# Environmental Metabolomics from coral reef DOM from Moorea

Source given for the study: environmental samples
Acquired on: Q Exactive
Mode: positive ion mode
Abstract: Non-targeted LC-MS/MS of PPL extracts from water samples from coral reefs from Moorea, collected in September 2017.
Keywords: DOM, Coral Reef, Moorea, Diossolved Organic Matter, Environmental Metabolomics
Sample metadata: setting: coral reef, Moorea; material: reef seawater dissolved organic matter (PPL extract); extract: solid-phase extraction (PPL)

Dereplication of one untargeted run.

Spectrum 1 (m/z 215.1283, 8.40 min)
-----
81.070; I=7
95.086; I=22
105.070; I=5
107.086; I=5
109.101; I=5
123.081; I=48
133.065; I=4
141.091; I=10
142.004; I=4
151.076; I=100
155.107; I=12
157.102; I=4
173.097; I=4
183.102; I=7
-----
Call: C11H19O4+; most likely C11H18O4 as [M+H]+. No structure assigned.
Possible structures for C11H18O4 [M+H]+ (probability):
COC(=O)CCC=CCCCC(=O)OC (in silico) 11%
dimethyl 2-(4-methylpent-4-enyl)propanedioate, C=C(C)CCCC(C(=O)OC)C(=O)OC 9%
dimethyl (Z)-3-methyloct-2-enedioate, COC(=O)C=C(C)CCCCC(=O)OC 4%
other 76%
Peaks:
183.102: C10H15O3+ (loss of CH4O)
155.107: C9H15O2+ (loss of C2H4O2)
151.076: C9H11O2+ (loss of C2H8O2)
141.091: C8H13O2+ (loss of C3H6O2)
133.065: C9H9O+ (loss of C2H10O3)
123.081: C8H11O+ (loss of C3H8O3)
109.101: C8H13+
107.086: C8H11+
105.070: C8H9+
95.086: C7H11+
81.070: C6H9+

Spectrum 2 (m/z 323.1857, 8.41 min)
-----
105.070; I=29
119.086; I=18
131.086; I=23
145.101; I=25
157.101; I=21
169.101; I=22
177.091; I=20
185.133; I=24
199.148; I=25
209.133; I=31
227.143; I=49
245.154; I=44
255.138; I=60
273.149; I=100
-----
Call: C18H27O5+; most likely C18H26O5 as [M+H]+. No structure assigned.
Peaks:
273.149: C17H21O3+ (loss of CH6O2)
255.138: C17H19O2+ (loss of CH8O3)
245.154: C16H21O2+ (loss of C2H6O3)
227.143: C16H19O+ (loss of C2H8O4)
209.133: C16H17+
199.148: C15H19+
185.133: C14H17+
177.091: C11H13O2+
169.101: C13H13+
157.101: C12H13+
145.101: C11H13+
131.086: C10H11+
119.086: C9H11+
105.070: C8H9+

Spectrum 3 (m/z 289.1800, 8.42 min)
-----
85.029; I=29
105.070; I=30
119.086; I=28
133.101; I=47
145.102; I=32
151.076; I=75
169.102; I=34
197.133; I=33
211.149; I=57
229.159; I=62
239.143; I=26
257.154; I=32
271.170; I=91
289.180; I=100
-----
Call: Ion formula C18H25O3+; adduct and structure open.
Peaks:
289.180: C18H25O3+ (precursor)
271.170: C18H23O2+ (loss of H2O)
257.154: C17H21O2+ (loss of CH4O)
239.143: C17H19O+ (loss of CH6O2)
229.159: C16H21O+ (loss of C2H4O2)
211.149: C16H19+ (loss of C2H6O3)
197.133: C15H17+ (loss of C3H8O3)
169.102: C13H13+
151.076: C9H11O2+
145.102: C11H13+
133.101: C10H13+
119.086: C9H11+
105.070: C8H9+
85.029: C4H5O2+

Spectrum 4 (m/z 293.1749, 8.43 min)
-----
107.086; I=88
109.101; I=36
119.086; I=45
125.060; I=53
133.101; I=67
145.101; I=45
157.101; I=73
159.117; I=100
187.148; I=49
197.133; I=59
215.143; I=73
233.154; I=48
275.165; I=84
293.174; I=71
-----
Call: Ion formula C17H25O4+; adduct and structure open.
Peaks:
293.174: C17H25O4+ (precursor)
275.165: C17H23O3+ (loss of H2O)
233.154: C15H21O2+ (loss of C2H4O2)
215.143: C15H19O+ (loss of C2H6O3)
197.133: C15H17+ (loss of C2H8O4)
187.148: C14H19+
159.117: C12H15+
157.101: C12H13+
145.101: C11H13+
133.101: C10H13+
125.060: C7H9O2+
119.086: C9H11+
109.101: C8H13+
107.086: C8H11+

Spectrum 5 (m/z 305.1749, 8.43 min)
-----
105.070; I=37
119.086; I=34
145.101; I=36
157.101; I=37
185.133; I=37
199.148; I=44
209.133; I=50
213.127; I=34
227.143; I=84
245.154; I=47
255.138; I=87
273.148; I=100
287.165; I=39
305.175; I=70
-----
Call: Ion formula C18H25O4+; adduct and structure open.
Peaks:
305.175: C18H25O4+ (precursor)
287.165: C18H23O3+ (loss of H2O)
273.148: C17H21O3+ (loss of CH4O)
255.138: C17H19O2+ (loss of CH6O2)
245.154: C16H21O2+ (loss of C2H4O2)
227.143: C16H19O+ (loss of C2H6O3)
213.127: C15H17O+ (loss of C3H8O3)
209.133: C16H17+ (loss of C2H8O4)
199.148: C15H19+
185.133: C14H17+
157.101: C12H13+
145.101: C11H13+
119.086: C9H11+
105.070: C8H9+

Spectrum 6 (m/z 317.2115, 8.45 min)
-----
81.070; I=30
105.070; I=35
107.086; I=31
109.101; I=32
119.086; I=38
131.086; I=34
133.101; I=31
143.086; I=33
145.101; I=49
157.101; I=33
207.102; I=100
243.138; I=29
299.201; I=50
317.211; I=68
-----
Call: Ion formula C20H29O3+; adduct and structure open.
Peaks:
317.211: C20H29O3+ (precursor)
299.201: C20H27O2+ (loss of H2O)
243.138: C16H19O2+ (loss of C4H10O)
207.102: C12H15O3+
157.101: C12H13+
145.101: C11H13+
143.086: C11H11+
133.101: C10H13+
131.086: C10H11+
119.086: C9H11+
109.101: C8H13+
107.086: C8H11+
105.070: C8H9+
81.070: C6H9+

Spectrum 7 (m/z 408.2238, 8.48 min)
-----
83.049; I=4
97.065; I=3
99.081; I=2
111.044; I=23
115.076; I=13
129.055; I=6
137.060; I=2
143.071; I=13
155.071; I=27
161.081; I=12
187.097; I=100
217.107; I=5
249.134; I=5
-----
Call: C18H34NO9+; most likely C18H30O9 as [M+NH4]+. No structure assigned.
Possible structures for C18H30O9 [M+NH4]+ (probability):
COC(=O)CCCCC(=O)OCCOCCOC(=O)CCCCC(=O)OC (in silico) 16%
CCCC(C(=O)OC)C(=O)OCCOCCOC(=O)C(CCC)C(=O)OC 5%
COC(=O)C(C(=O)OCCOCCOC(=O)C(C(=O)OC)C(C)C)C(C)C 5%
other 74%
Peaks:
249.134: C11H21O6+
217.107: C10H17O5+
187.097: C9H15O4+
161.081: C7H13O4+
155.071: C8H11O3+
143.071: C7H11O3+
129.055: C6H9O3+
115.076: C6H11O2+
111.044: C6H7O2+
83.049: C5H7O+

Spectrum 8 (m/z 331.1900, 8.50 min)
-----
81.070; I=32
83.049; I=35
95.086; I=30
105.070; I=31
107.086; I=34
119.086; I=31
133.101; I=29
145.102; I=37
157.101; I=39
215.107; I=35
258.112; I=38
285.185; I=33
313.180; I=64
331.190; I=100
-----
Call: Ion formula C20H27O4+; adduct and structure open.
Peaks:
331.190: C20H27O4+ (precursor)
313.180: C20H25O3+ (loss of H2O)
285.185: C19H25O2+ (loss of CH2O2)
215.107: C14H15O2+
157.101: C12H13+
145.102: C11H13+
133.101: C10H13+
119.086: C9H11+
107.086: C8H11+
105.070: C8H9+
95.086: C7H11+
83.049: C5H7O+
81.070: C6H9+

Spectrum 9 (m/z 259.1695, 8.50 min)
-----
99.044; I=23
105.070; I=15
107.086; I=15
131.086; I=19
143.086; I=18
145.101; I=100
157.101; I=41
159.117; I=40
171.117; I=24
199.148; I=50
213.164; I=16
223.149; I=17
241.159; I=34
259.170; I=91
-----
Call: Ion formula C17H23O2+; adduct and structure open.
Peaks:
259.170: C17H23O2+ (precursor)
241.159: C17H21O+ (loss of H2O)
223.149: C17H19+ (loss of 2 H2O)
213.164: C16H21+ (loss of CH2O2)
199.148: C15H19+ (loss of C2H4O2)
171.117: C13H15+ (loss of C4H8O2)
159.117: C12H15+
157.101: C12H13+
145.101: C11H13+
143.086: C11H11+
131.086: C10H11+
107.086: C8H11+
105.070: C8H9+
99.044: C5H7O2+

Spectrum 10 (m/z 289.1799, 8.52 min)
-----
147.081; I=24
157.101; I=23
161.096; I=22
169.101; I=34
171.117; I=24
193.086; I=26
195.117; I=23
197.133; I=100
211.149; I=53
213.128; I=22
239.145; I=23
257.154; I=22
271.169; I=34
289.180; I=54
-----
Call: Ion formula C18H25O3+; adduct and structure open.
Peaks:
289.180: C18H25O3+ (precursor)
271.169: C18H23O2+ (loss of H2O)
257.154: C17H21O2+ (loss of CH4O)
213.128: C15H17O+ (loss of C3H8O2)
211.149: C16H19+ (loss of C2H6O3)
197.133: C15H17+ (loss of C3H8O3)
195.117: C15H15+ (loss of C3H10O3)
193.086: C11H13O3+ (loss of C7H12)
171.117: C13H15+
169.101: C13H13+
161.096: C11H13O+
157.101: C12H13+
147.081: C10H11O+

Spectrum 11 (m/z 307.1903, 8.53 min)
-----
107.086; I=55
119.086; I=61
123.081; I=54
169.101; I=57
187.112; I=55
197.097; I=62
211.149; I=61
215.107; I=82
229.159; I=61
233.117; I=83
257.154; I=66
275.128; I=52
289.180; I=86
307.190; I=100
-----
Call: Ion formula C18H27O4+; adduct and structure open.
Peaks:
307.190: C18H27O4+ (precursor)
289.180: C18H25O3+ (loss of H2O)
257.154: C17H21O2+ (loss of CH6O2)
233.117: C14H17O3+ (loss of C4H10O)
229.159: C16H21O+ (loss of C2H6O3)
211.149: C16H19+ (loss of C2H8O4)
187.112: C13H15O+
123.081: C8H11O+
119.086: C9H11+
107.086: C8H11+

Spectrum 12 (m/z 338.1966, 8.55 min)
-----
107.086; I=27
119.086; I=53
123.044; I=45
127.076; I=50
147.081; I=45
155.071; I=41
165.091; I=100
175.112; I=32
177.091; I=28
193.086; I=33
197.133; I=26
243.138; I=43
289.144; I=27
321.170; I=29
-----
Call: Ion formula C18H28NO5+; adduct and structure open.
Peaks:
321.170: C18H25O5+ (loss of NH3)
289.144: C17H21O4+ (loss of CH7NO)
243.138: C16H19O2+ (loss of C2H9NO3)
197.133: C15H17+
193.086: C11H13O3+
177.091: C11H13O2+
175.112: C12H15O+
165.091: C10H13O2+
155.071: C8H11O3+
147.081: C10H11O+
127.076: C7H11O2+
123.044: C7H7O2+
119.086: C9H11+
107.086: C8H11+

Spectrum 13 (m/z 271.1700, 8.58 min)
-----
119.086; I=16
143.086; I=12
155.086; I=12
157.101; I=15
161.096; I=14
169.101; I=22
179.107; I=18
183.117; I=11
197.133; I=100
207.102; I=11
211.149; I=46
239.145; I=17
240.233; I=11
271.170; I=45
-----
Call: Ion formula C18H23O2+; adduct and structure open.
Peaks:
271.170: C18H23O2+ (precursor)
211.149: C16H19+ (loss of C2H4O2)
197.133: C15H17+ (loss of C3H6O2)
183.117: C14H15+ (loss of C4H8O2)
179.107: C11H15O2+ (loss of C7H8)
169.101: C13H13+
161.096: C11H13O+
157.101: C12H13+
155.086: C12H11+
143.086: C11H11+
119.086: C9H11+

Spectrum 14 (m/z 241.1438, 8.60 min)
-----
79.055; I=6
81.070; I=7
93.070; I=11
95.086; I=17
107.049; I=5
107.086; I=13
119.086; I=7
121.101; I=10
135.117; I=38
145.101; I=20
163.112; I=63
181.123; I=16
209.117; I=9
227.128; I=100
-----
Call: C13H21O4+; most likely C13H20O4 as [M+H]+. No structure assigned.
Peaks:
227.128: C12H19O4+ (loss of CH2)
209.117: C12H17O3+ (loss of CH4O)
181.123: C11H17O2+ (loss of C2H4O2)
163.112: C11H15O+ (loss of C2H6O3)
145.101: C11H13+ (loss of C2H8O4)
135.117: C10H15+
121.101: C9H13+
119.086: C9H11+
107.086: C8H11+
107.049: C7H7O+
95.086: C7H11+
93.070: C7H9+
81.070: C6H9+
79.055: C6H7+

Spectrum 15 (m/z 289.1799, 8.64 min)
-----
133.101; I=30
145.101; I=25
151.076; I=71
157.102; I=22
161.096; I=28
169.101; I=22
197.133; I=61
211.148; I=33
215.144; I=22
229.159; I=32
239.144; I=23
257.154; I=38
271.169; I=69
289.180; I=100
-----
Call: Ion formula C18H25O3+; adduct and structure open.
Peaks:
289.180: C18H25O3+ (precursor)
271.169: C18H23O2+ (loss of H2O)
257.154: C17H21O2+ (loss of CH4O)
239.144: C17H19O+ (loss of CH6O2)
229.159: C16H21O+ (loss of C2H4O2)
215.144: C15H19O+ (loss of C3H6O2)
211.148: C16H19+ (loss of C2H6O3)
197.133: C15H17+ (loss of C3H8O3)
169.101: C13H13+
161.096: C11H13O+
157.102: C12H13+
151.076: C9H11O2+
145.101: C11H13+
133.101: C10H13+

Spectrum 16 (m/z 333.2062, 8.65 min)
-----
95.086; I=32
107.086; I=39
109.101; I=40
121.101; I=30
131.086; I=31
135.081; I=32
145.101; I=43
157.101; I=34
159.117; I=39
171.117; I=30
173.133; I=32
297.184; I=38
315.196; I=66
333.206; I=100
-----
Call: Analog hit: 7-hydroxy-10-(hydroxymethyl)-4,8,11,15-tetramethylbicyclo[11.2.0]pentadeca-4,8,14-trien-6-one | CC1=CC(=O)C(O)C(C)=CC(CO)C(C)CC2C=C(C)C2CC1 | [M+H-H2O]+ | delta +31.9898 | +O2. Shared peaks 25, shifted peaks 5. Ion formula C20H29O4+. The formula is firmer than the structure.
Peaks:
333.206: C20H29O4+ (precursor)
315.196: C20H27O3+ (loss of H2O)
297.184: C20H25O2+ (loss of 2 H2O)
173.133: C13H17+
171.117: C13H15+
159.117: C12H15+
157.101: C12H13+
145.101: C11H13+
135.081: C9H11O+
131.086: C10H11+
121.101: C9H13+
109.101: C8H13+
107.086: C8H11+
95.086: C7H11+

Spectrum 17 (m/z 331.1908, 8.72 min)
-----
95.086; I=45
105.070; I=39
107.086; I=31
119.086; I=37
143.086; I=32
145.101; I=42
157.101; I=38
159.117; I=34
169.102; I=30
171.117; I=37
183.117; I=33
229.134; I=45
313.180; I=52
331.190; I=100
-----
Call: Ion formula C20H27O4+; adduct and structure open.
Peaks:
331.190: C20H27O4+ (precursor)
313.180: C20H25O3+ (loss of H2O)
183.117: C14H15+
171.117: C13H15+
169.102: C13H13+
159.117: C12H15+
157.101: C12H13+
145.101: C11H13+
143.086: C11H11+
119.086: C9H11+
107.086: C8H11+
105.070: C8H9+
95.086: C7H11+

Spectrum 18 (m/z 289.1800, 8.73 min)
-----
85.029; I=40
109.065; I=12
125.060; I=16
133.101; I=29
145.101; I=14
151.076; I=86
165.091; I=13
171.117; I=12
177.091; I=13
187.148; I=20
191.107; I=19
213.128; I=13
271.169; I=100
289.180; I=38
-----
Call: Ion formula C18H25O3+; adduct and structure open.
Peaks:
289.180: C18H25O3+ (precursor)
271.169: C18H23O2+ (loss of H2O)
213.128: C15H17O+ (loss of C3H8O2)
191.107: C12H15O2+ (loss of C6H10O)
187.148: C14H19+
177.091: C11H13O2+
171.117: C13H15+
165.091: C10H13O2+
151.076: C9H11O2+
145.101: C11H13+
133.101: C10H13+
125.060: C7H9O2+
109.065: C7H9O+
85.029: C4H5O2+

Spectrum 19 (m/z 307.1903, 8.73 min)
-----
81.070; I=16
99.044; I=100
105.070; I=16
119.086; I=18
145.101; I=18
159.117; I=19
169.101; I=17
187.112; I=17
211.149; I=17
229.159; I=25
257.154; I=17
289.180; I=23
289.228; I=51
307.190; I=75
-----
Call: Ion formula C18H27O4+; adduct and structure open. This ion alone may not settle the call.
Peaks:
307.190: C18H27O4+ (precursor)
289.180: C18H25O3+ (loss of H2O)
257.154: C17H21O2+ (loss of CH6O2)
229.159: C16H21O+ (loss of C2H6O3)
211.149: C16H19+ (loss of C2H8O4)
187.112: C13H15O+
159.117: C12H15+
145.101: C11H13+
119.086: C9H11+
105.070: C8H9+
99.044: C5H7O2+
81.070: C6H9+

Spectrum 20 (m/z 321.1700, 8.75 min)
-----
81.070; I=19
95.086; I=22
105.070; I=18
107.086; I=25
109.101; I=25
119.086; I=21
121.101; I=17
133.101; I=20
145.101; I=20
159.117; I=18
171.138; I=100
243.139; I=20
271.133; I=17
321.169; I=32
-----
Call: C18H25O5+; most likely C18H24O5 as [M+H]+. No structure assigned.
Peaks:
321.169: C18H25O5+ (precursor)
271.133: C17H19O3+ (loss of CH6O2)
243.139: C16H19O2+ (loss of C2H6O3)
171.138: C10H19O2+
159.117: C12H15+
145.101: C11H13+
133.101: C10H13+
121.101: C9H13+
119.086: C9H11+
109.101: C8H13+
107.086: C8H11+
105.070: C8H9+
95.086: C7H11+
81.070: C6H9+

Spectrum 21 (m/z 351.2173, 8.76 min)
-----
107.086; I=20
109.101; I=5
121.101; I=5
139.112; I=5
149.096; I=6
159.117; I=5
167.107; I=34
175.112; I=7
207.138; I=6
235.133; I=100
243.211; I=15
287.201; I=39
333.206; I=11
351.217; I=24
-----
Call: Ion formula C20H31O5+; adduct and structure open.
Peaks:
351.217: C20H31O5+ (precursor)
333.206: C20H29O4+ (loss of H2O)
287.201: C19H27O2+ (loss of CH2O2 + H2O)
243.211: C18H27+
235.133: C14H19O3+
207.138: C13H19O2+
175.112: C12H15O+
167.107: C10H15O2+
159.117: C12H15+
149.096: C10H13O+
139.112: C9H15O+
121.101: C9H13+
109.101: C8H13+
107.086: C8H11+

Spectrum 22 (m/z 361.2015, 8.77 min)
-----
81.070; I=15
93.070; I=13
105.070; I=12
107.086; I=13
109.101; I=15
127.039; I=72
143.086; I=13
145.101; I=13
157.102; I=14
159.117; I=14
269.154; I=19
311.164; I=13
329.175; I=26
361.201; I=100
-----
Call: Ion formula C21H29O5+; adduct and structure open.
Peaks:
361.201: C21H29O5+ (precursor)
329.175: C20H25O4+ (loss of CH4O)
311.164: C20H23O3+ (loss of CH6O2)
269.154: C18H21O2+ (loss of C3H8O3)
159.117: C12H15+
157.102: C12H13+
145.101: C11H13+
143.086: C11H11+
127.039: C6H7O3+
109.101: C8H13+
107.086: C8H11+
105.070: C8H9+
93.070: C7H9+
81.070: C6H9+

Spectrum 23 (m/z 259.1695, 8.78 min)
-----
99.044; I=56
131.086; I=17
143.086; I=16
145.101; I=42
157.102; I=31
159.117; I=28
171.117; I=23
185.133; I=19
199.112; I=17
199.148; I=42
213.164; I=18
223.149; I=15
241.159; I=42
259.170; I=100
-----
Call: Ion formula C17H23O2+; adduct and structure open.
Peaks:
259.170: C17H23O2+ (precursor)
241.159: C17H21O+ (loss of H2O)
223.149: C17H19+ (loss of 2 H2O)
213.164: C16H21+ (loss of CH2O2)
199.148: C15H19+ (loss of C2H4O2)
199.112: C14H15O+ (loss of C3H8O)
185.133: C14H17+ (loss of C3H6O2)
171.117: C13H15+ (loss of C4H8O2)
159.117: C12H15+
157.102: C12H13+
145.101: C11H13+
143.086: C11H11+
131.086: C10H11+
99.044: C5H7O2+

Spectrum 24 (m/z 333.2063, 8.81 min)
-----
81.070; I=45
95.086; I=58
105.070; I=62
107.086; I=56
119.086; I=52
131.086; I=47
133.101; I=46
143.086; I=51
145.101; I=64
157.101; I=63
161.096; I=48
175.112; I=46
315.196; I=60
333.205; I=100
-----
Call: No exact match. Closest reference: Hydrocortisone, CC12CCC(=O)C=C1CCC1C2C(O)CC2(C)C1CCC2(O)C(=O)CO ([M+H]+ 363.2166), shifted by -30.0106 (-CH2O). (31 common, 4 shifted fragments) That gives C20H28O4 ([M+H]+). Treat the relationship as a lead only.
Peaks:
333.205: C20H29O4+ (precursor)
175.112: C12H15O+
161.096: C11H13O+
157.101: C12H13+
145.101: C11H13+
143.086: C11H11+
133.101: C10H13+
131.086: C10H11+
119.086: C9H11+
107.086: C8H11+
105.070: C8H9+
95.086: C7H11+
81.070: C6H9+

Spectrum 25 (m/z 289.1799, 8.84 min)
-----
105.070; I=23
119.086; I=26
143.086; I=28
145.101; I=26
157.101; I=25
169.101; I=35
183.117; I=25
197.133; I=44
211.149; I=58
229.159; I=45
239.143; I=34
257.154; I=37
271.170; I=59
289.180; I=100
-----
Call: Ion formula C18H25O3+; adduct and structure open.
Peaks:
289.180: C18H25O3+ (precursor)
271.170: C18H23O2+ (loss of H2O)
257.154: C17H21O2+ (loss of CH4O)
239.143: C17H19O+ (loss of CH6O2)
229.159: C16H21O+ (loss of C2H4O2)
211.149: C16H19+ (loss of C2H6O3)
197.133: C15H17+ (loss of C3H8O3)
183.117: C14H15+
169.101: C13H13+
157.101: C12H13+
145.101: C11H13+
143.086: C11H11+
119.086: C9H11+
105.070: C8H9+

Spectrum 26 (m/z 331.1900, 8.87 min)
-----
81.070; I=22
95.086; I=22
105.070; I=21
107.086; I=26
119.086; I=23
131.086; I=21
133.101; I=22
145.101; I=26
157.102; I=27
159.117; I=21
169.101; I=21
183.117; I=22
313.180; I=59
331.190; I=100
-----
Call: Ion formula C20H27O4+; adduct and structure open.
Peaks:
331.190: C20H27O4+ (precursor)
313.180: C20H25O3+ (loss of H2O)
183.117: C14H15+
169.101: C13H13+
159.117: C12H15+
157.102: C12H13+
145.101: C11H13+
133.101: C10H13+
131.086: C10H11+
119.086: C9H11+
107.086: C8H11+
105.070: C8H9+
95.086: C7H11+
81.070: C6H9+

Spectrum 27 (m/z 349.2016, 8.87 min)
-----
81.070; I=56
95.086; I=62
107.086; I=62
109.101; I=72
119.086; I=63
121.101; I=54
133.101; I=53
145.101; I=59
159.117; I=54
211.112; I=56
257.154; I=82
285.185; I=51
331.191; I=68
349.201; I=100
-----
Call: Ion formula C20H29O5+; adduct and structure open.
Peaks:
349.201: C20H29O5+ (precursor)
331.191: C20H27O4+ (loss of H2O)
285.185: C19H25O2+ (loss of CH2O2 + H2O)
257.154: C17H21O2+ (loss of C3H8O3)
159.117: C12H15+
145.101: C11H13+
133.101: C10H13+
121.101: C9H13+
119.086: C9H11+
109.101: C8H13+
107.086: C8H11+
95.086: C7H11+
81.070: C6H9+

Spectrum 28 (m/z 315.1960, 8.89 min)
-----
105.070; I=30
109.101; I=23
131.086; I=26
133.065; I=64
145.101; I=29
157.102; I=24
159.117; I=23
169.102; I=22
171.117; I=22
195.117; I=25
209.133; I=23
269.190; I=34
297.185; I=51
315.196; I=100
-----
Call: Level 3: related to the [M+H-H2O]+ ion of Iloprost, CC#CCC(C)C(O)C=CC1C(O)CC2CC(=CCCCC(=O)O)CC21, with -C2H4 (-28.0313 Da). (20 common, 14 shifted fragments) That gives C20H27O3+. The formula is firmer than the structure.
Peaks:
315.196: C20H27O3+ (precursor)
297.185: C20H25O2+ (loss of H2O)
209.133: C16H17+
195.117: C15H15+
171.117: C13H15+
169.102: C13H13+
159.117: C12H15+
157.102: C12H13+
145.101: C11H13+
133.065: C9H9O+
131.086: C10H11+
109.101: C8H13+
105.070: C8H9+

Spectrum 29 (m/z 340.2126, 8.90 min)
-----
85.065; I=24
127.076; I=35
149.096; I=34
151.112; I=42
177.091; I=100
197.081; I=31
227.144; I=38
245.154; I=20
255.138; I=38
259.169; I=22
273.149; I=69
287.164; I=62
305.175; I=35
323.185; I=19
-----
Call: Ion formula C18H30NO5+; adduct and structure open.
Peaks:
323.185: C18H27O5+ (loss of NH3)
305.175: C18H25O4+ (loss of H2O + NH3)
287.164: C18H23O3+ (loss of 2 H2O + NH3)
273.149: C17H21O3+ (loss of CH9NO2)
259.169: C17H23O2+ (loss of CH7NO3)
255.138: C17H19O2+ (loss of CH11NO3)
245.154: C16H21O2+ (loss of C2H9NO3)
227.144: C16H19O+
197.081: C10H13O4+
177.091: C11H13O2+
151.112: C10H15O+
149.096: C10H13O+
127.076: C7H11O2+
85.065: C5H9O+

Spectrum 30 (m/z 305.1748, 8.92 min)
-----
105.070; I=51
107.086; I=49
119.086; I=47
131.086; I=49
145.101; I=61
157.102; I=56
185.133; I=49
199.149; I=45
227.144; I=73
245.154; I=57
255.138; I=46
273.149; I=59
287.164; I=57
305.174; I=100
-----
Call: Ion formula C18H25O4+; adduct and structure open.
Peaks:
305.174: C18H25O4+ (precursor)
287.164: C18H23O3+ (loss of H2O)
273.149: C17H21O3+ (loss of CH4O)
255.138: C17H19O2+ (loss of CH6O2)
245.154: C16H21O2+ (loss of C2H4O2)
227.144: C16H19O+ (loss of C2H6O3)
199.149: C15H19+
185.133: C14H17+
157.102: C12H13+
145.101: C11H13+
131.086: C10H11+
119.086: C9H11+
107.086: C8H11+
105.070: C8H9+
